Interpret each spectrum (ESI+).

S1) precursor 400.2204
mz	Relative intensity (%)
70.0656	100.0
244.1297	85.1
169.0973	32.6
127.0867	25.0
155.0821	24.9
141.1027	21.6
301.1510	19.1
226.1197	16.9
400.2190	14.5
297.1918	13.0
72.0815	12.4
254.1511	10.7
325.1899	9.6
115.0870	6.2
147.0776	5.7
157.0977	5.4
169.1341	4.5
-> Likely formula C17H29N5O6 ([M+H]+, ion C17H30N5O6+). Class: Polypeptides. Estimated probability 0.95. tR 1.1 min.
Chance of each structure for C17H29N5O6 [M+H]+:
20% CC(NC(=O)C1CCCN1C(=O)CNC(=O)C(N)C(C)C)C(=O)NCC(=O)O (in silico)
80% none of these

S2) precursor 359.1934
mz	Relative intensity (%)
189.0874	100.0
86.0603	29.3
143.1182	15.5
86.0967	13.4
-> Likely formula C15H26N4O6 ([M+H]+, ion C15H27N4O6+). Class: Carboxylic acids and derivatives. Estimated probability 1.00. tR 1.1 min.
Chance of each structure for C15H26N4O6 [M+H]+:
10% CC(C)CC(NC(=O)CN)C(=O)N1CC(O)CC1C(=O)NCC(=O)O (in silico)
4% CCC(C)C(NC(=O)CN)C(=O)N1CC(O)CC1C(=O)NCC(=O)O (in silico)
86% none of these

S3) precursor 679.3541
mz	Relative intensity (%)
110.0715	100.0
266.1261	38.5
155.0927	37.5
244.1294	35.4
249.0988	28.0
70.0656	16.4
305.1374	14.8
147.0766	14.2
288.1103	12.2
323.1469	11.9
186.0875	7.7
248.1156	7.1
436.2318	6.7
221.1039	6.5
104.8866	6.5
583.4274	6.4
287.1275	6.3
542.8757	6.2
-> Likely formula C29H46N10O9 ([M+H]+, ion C29H47N10O9+). Class: Polypeptides. Estimated probability 0.98. tR 1.2 min.
Chance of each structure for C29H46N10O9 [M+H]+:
30% CC(C)CC(NC(=O)CNC(=O)C(CCC(N)=O)NC(=O)C(N)Cc1cnc[nH]1)C(=O)N1CCCC1C(=O)NC(CCC(N)=O)C(=O)O
5% CCC(C)C(NC(=O)CNC(=O)C(CCC(N)=O)NC(=O)C(N)Cc1cnc[nH]1)C(=O)N1CCCC1C(=O)NC(CCC(N)=O)C(=O)O (in silico)
65% none of these

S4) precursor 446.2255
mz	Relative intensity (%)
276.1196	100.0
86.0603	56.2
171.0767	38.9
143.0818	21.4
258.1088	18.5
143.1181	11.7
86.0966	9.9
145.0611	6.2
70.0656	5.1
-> Likely formula C18H31N5O8 ([M+H]+, ion C18H32N5O8+). Estimated probability 0.99. tR 1.3 min.
Chance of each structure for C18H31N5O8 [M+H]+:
7% CC(C)CC(NC(=O)CN)C(=O)N1CC(O)CC1C(=O)NCC(=O)NC(CO)C(=O)O (in silico)
4% CCC(C)C(NC(=O)CN)C(=O)N1CC(O)CC1C(=O)NCC(=O)NC(CO)C(=O)O (in silico)
89% none of these

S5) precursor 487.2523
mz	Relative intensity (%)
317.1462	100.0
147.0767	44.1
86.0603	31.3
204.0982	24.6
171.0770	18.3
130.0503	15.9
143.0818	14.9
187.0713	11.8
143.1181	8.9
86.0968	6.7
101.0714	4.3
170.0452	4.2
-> The ion is C20H35N6O8+. This ion alone may not settle the call. Estimated probability 0.94. tR 1.3 min.

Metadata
Organism or sample type: Adlercreutzia equolifaciens
Acquired on: Q Exactive
Preparation in this study: Cultures in 5x-diluted BHI under anaerobic conditions, extracted with methanol-water (1:1 or 4:1) with sulfonamide internal standards; C18 reverse-phase LC-MS on Q Exactive, positive ion mode.
Extract: methanol-water (1:1)
Setting: anaerobic culture
Time: 48 h
Medium: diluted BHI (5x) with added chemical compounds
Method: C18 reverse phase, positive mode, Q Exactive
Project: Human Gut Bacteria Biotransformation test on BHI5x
